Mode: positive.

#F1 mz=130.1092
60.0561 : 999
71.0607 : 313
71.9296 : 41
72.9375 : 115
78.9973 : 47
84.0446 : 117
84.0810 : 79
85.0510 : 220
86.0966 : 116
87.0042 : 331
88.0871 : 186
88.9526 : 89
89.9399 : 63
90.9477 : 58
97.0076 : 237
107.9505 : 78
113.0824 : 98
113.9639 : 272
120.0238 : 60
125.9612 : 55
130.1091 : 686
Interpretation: C4H12N5+; most likely C4H11N5 as [M+H]+. No structure assigned. Class: Organonitrogen compounds. tR 132 s.
Fragment ions: 71.0607: C3H7N2+ | 88.0871: C3H10N3+ | 113.0824: C4H9N4+ | 130.1091: precursor

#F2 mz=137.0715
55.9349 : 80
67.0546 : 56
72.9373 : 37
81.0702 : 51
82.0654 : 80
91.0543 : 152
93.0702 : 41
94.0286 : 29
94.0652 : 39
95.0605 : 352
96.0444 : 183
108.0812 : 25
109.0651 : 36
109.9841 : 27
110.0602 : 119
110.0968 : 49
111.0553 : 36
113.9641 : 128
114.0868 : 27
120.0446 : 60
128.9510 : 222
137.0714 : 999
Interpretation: Ion formula C7H9N2O+; adduct and structure open. tR 135 s.
Fragment ions: 67.0546: C5H7+ | 81.0702: C6H9+ | 82.0654: C5H8N+ | 94.0286: C5H4NO+ | 94.0652: C6H8N+ | 95.0605: C5H7N2+ | 96.0444: C5H6NO+ | 110.0602: C6H8NO+ | 111.0553: C5H7N2O+ | 120.0446: C7H6NO+ | 137.0714: precursor

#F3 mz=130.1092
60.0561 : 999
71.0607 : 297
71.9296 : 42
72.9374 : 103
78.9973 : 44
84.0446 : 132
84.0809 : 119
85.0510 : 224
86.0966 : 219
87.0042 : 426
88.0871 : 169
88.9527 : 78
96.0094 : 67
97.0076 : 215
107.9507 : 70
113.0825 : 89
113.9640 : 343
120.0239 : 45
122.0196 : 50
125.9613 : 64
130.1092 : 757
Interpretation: C4H12N5+; most likely C4H11N5 as [M+H]+. No structure assigned. tR 145 s.
Fragment ions: 71.0607: C3H7N2+ | 88.0871: C3H10N3+ | 113.0825: C4H9N4+ | 130.1092: precursor

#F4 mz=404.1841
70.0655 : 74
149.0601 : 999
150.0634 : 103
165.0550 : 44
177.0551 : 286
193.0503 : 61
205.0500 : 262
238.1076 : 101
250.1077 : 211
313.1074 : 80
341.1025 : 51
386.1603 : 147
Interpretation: Not annotated. tR 171 s.

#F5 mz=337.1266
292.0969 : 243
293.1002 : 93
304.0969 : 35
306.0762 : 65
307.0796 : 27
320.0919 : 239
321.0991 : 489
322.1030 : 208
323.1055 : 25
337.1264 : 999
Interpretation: Unknown. tR 197 s.

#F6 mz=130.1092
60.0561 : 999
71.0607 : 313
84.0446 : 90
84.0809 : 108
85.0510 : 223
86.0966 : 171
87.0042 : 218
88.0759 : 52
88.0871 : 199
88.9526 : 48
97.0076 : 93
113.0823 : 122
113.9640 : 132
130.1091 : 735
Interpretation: C4H12N5+; most likely C4H11N5 as [M+H]+. No structure assigned. Class: Organonitrogen compounds. tR 211 s.
Fragment ions: 71.0607: C3H7N2+ | 88.0871: C3H10N3+ | 113.0823: C4H9N4+ | 130.1091: precursor

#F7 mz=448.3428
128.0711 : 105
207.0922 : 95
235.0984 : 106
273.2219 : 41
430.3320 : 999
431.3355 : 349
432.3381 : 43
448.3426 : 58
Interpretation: Ion formula C27H46NO4+; adduct and structure open. tR 213 s.
Fragment ions: 128.0711: C6H10NO2+ | 273.2219: C19H29O+ | 430.3320: C27H44NO3+ | 448.3426: precursor

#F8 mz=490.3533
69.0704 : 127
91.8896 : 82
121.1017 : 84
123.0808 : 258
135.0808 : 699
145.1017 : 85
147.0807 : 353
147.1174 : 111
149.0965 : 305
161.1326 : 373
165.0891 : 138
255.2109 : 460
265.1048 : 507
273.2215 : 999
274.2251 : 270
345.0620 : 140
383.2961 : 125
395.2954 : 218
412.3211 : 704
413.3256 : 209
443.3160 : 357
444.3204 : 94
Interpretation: Ion formula C29H48NO5+; adduct and structure open. Class: Steroids and steroid derivatives. tR 215 s.
Fragment ions: 69.0704: C5H9+ | 121.1017: C9H13+ | 123.0808: C8H11O+ | 135.0808: C9H11O+ | 145.1017: C11H13+ | 147.0807: C10H11O+ | 147.1174: C11H15+ | 149.0965: C10H13O+ | 161.1326: C12H17+ | 255.2109: C19H27+ | 273.2215: C19H29O+ | 383.2961: C26H39O2+ | 395.2954: C27H39O2+ | 412.3211: C27H42NO2+ | 443.3160: C28H43O4+

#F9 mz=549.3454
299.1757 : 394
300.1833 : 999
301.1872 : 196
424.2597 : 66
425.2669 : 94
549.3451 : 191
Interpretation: Unknown. tR 221 s.

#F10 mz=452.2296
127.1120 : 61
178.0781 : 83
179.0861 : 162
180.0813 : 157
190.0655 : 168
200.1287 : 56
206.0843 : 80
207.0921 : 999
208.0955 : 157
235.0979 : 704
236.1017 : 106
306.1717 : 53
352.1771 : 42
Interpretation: Level 2: Valeryl-4-hydroxyvalsartan | C24H29N5O4 | [M+H]+ | CC(O)CCC(=O)N(Cc1ccc(-c2ccccc2-c2nn[nH]n2)cc1)C(C(=O)O)C(C)C. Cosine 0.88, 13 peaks. tR 222 s.
Fragment ions: 179.0861: C14H11+ | 180.0813: C13H10N+ | 190.0655: C14H8N+ | 200.1287: C10H18NO3+ | 207.0921: C14H11N2+ | 306.1717: C18H20N5+ | 352.1771: C19H22N5O2+

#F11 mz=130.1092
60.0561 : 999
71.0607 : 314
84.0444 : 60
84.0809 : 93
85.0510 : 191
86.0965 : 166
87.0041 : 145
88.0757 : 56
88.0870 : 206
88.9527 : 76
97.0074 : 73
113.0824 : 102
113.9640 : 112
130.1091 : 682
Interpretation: C4H12N5+; most likely C4H11N5 as [M+H]+. No structure assigned. Class: Organonitrogen compounds. tR 224 s.
Fragment ions: 71.0607: C3H7N2+ | 88.0870: C3H10N3+ | 113.0824: C4H9N4+ | 130.1091: precursor

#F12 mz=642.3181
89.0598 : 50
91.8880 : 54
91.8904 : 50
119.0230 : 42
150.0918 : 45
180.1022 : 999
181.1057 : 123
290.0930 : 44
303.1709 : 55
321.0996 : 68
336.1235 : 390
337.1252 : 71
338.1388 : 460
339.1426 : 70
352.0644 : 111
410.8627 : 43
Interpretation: Not annotated. tR 226 s.

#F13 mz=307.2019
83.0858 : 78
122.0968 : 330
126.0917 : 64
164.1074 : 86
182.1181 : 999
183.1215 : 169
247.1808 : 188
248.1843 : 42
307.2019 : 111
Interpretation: Ion formula probably C17H27N2O3+. tR 231 s.
Fragment ions: 83.0858: C6H11+ | 122.0968: C8H12N+ | 126.0917: C7H12NO+ | 164.1074: C10H14NO+ | 182.1181: C10H16NO2+ | 247.1808: C15H23N2O+ | 307.2019: precursor

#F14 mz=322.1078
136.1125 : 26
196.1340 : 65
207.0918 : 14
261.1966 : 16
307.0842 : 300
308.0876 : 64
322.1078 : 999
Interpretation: Ion formula C19H16NO4+; adduct and structure open. tR 231 s.
Structure candidates, most likely first: Cepharadione B, COc1cc2c3c(cc4ccccc4c3c1OC)N(C)C(=O)C2=O as [M+H]+ (17%) | COc1cc2c(cc1O)-c1cc3ccc4c(c3c[n+]1CC2)OCO4 as [M]+ (6%) | not listed (77%)
Fragment ions: 307.0842: C18H13NO4+• | 322.1078: precursor

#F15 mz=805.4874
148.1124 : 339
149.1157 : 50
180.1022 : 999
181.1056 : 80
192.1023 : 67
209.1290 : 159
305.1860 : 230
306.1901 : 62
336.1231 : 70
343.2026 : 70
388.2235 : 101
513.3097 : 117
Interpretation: Unknown. tR 237 s.

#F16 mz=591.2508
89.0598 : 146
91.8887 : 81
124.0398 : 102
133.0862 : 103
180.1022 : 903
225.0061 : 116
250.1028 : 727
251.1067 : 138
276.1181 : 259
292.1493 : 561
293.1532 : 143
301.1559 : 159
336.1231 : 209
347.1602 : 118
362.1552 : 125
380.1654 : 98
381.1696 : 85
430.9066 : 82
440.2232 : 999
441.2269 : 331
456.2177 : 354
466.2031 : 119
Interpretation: C33H36FN2O7+; most likely C33H35FN2O7 as [M+H]+. No structure assigned. Class: Pyrroles. tR 238 s.
Structure candidates for C33H35FN2O7 [M+H]+, most likely first: CC(C)c1c(C(=O)Nc2ccc(O)cc2O)c(-c2ccccc2)c(-c2ccc(F)cc2)n1CCC(O)CC(O)CC(=O)O (14%) | CC(C)c1c(C(=O)Nc2ccc(O)c(O)c2)c(-c2ccccc2)c(-c2ccc(F)cc2)n1CCC(O)CC(O)CC(=O)O (in silico) (8%) | not listed (78%)
Fragment ions: 180.1022: C10H14NO2+ | 250.1028: C17H13FN+ | 276.1181: C19H15FN+ | 292.1493: C20H19FN+ | 336.1231: C20H18NO4+ | 347.1602: C18H23N2O5+ | 381.1696: C23H25O5+

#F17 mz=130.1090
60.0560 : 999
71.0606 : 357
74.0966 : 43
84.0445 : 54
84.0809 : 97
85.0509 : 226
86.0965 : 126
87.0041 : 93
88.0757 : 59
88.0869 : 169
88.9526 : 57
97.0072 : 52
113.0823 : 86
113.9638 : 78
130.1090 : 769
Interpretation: C4H12N5+; most likely C4H11N5 as [M+H]+. No structure assigned. Class: Organonitrogen compounds. tR 241 s.
Fragment ions: 71.0606: C3H7N2+ | 88.0869: C3H10N3+ | 113.0823: C4H9N4+ | 130.1090: precursor

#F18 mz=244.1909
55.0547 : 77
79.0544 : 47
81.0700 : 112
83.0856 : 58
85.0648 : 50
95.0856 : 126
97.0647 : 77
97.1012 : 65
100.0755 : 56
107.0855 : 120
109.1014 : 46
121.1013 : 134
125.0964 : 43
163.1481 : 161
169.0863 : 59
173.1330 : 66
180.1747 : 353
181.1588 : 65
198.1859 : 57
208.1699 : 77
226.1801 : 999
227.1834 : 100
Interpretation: C13H26NO3+; most likely C13H25NO3 as [M+H]+. No structure assigned. Class: Fatty Acyls. tR 242 s.
Structure candidates for C13H25NO3 [M+H]+, most likely first: 13-amino-13-oxotridecanoic acid, NC(=O)CCCCCCCCCCCC(=O)O (in silico) (21%) | not listed (79%)
Fragment ions: 55.0547: C4H7+ | 79.0544: C6H7+ | 81.0700: C6H9+ | 83.0856: C6H11+ | 85.0648: C5H9O+ | 95.0856: C7H11+ | 97.0647: C6H9O+ | 97.1012: C7H13+ | 100.0755: C5H10NO+ | 107.0855: C8H11+ | 109.1014: C8H13+ | 121.1013: C9H13+ | 125.0964: C8H13O+ | 163.1481: C12H19+ | 173.1330: C13H17+ | 180.1747: C12H22N+ | 181.1588: C12H21O+ | 198.1859: C12H24NO+ | 208.1699: C13H22NO+ | 226.1801: C13H24NO2+

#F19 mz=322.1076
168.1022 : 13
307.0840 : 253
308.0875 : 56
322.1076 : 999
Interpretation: Ion formula C19H16NO4+; adduct and structure open. tR 243 s.
Structure candidates, most likely first: Cepharadione B, COc1cc2c3c(cc4ccccc4c3c1OC)N(C)C(=O)C2=O as [M+H]+ (17%) | COc1cc2c(cc1O)-c1cc3ccc4c(c3c[n+]1CC2)OCO4 as [M]+ (6%) | not listed (77%)
Fragment ions: 307.0840: C18H13NO4+• | 322.1076: precursor

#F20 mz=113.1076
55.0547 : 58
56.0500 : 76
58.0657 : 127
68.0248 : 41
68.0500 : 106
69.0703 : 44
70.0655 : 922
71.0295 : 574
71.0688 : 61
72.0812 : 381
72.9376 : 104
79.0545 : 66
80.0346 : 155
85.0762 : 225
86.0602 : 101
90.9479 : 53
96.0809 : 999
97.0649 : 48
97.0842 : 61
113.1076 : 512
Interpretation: Ion formula C6H13N2+; adduct and structure open. tR 245 s.
Fragment ions: 55.0547: C4H7+ | 56.0500: C3H6N+ | 58.0657: C3H8N+ | 68.0500: C4H6N+ | 69.0703: C5H9+ | 70.0655: C4H8N+ | 72.0812: C4H10N+ | 85.0762: C4H9N2+ | 96.0809: C6H10N+ | 113.1076: precursor

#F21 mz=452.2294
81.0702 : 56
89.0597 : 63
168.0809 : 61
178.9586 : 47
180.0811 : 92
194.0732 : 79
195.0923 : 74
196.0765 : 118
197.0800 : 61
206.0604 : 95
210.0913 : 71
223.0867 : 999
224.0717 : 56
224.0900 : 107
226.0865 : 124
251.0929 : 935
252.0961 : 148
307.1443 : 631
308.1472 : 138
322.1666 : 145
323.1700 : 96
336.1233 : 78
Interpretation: C24H30N5O4+; most likely C24H29N5O4 as [M+H]+. No structure assigned. Class: Carboxylic acids and derivatives. tR 251 s.
Structure candidates for C24H29N5O4 [M+H]+, most likely first: CCCCC(=O)N(Cc1ccc(-c2ccccc2-c2nn[nH]n2)c(O)c1)C(C(=O)O)C(C)C (in silico) (9%) | Valeryl-4-hydroxyvalsartan, CC(O)CCC(=O)N(Cc1ccc(-c2ccccc2-c2nn[nH]n2)cc1)C(C(=O)O)C(C)C (4%) | not listed (87%)
Fragment ions: 81.0702: C6H9+ | 168.0809: C12H10N+ | 180.0811: C13H10N+ | 195.0923: C13H11N2+ | 196.0765: C13H10NO+ | 206.0604: C14H8NO+ | 210.0913: C14H12NO+ | 223.0867: C14H11N2O+ | 224.0717: C14H10NO2+ | 226.0865: C14H12NO2+ | 251.0929: C14H11N4O+ | 307.1443: C19H19N2O2+ | 322.1666: C18H20N5O+ | 336.1233: C20H18NO4+

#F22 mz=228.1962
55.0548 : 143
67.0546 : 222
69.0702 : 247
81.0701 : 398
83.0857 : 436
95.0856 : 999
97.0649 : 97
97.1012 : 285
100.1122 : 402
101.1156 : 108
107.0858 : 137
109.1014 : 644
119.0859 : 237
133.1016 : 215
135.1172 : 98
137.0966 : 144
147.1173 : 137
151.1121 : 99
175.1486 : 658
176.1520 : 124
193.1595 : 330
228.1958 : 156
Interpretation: Ion formula C13H26NO2+; adduct and structure open. Class: Fatty Acyls. tR 255 s.
Fragment ions: 55.0548: C4H7+ | 67.0546: C5H7+ | 69.0702: C5H9+ | 81.0701: C6H9+ | 83.0857: C6H11+ | 95.0856: C7H11+ | 97.0649: C6H9O+ | 97.1012: C7H13+ | 100.1122: C6H14N+ | 107.0858: C8H11+ | 109.1014: C8H13+ | 119.0859: C9H11+ | 133.1016: C10H13+ | 135.1172: C10H15+ | 147.1173: C11H15+ | 151.1121: C10H15O+ | 175.1486: C13H19+ | 193.1595: C13H21O+ | 228.1958: precursor

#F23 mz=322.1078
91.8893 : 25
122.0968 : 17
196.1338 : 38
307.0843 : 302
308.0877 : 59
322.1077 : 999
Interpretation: Ion formula C19H16NO4+; adduct and structure open. tR 256 s.
Structure candidates, most likely first: Cepharadione B, COc1cc2c3c(cc4ccccc4c3c1OC)N(C)C(=O)C2=O as [M+H]+ (17%) | COc1cc2c(cc1O)-c1cc3ccc4c(c3c[n+]1CC2)OCO4 as [M]+ (6%) | not listed (77%)
Fragment ions: 307.0843: C18H13NO4+• | 322.1077: precursor

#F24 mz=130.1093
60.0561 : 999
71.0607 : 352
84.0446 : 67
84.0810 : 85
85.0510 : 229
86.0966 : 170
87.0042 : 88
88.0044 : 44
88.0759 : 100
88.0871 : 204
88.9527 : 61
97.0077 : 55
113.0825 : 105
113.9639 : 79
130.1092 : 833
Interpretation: C4H12N5+; most likely C4H11N5 as [M+H]+. No structure assigned. tR 257 s.
Fragment ions: 71.0607: C3H7N2+ | 88.0871: C3H10N3+ | 113.0825: C4H9N4+ | 130.1092: precursor

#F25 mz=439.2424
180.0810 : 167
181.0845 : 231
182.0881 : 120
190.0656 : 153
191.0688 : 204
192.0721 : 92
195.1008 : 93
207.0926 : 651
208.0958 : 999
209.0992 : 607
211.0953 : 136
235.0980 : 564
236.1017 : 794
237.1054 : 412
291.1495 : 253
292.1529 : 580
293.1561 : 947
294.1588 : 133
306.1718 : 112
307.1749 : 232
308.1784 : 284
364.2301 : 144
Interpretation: Not annotated. tR 271 s.

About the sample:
Species: Homo sapiens
Instrument: Q Exactive
Preparation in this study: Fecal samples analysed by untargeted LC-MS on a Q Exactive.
Material: feces
Clinical group: inflammatory bowel disease
Data set: IBD Stool Samples Metabolomics
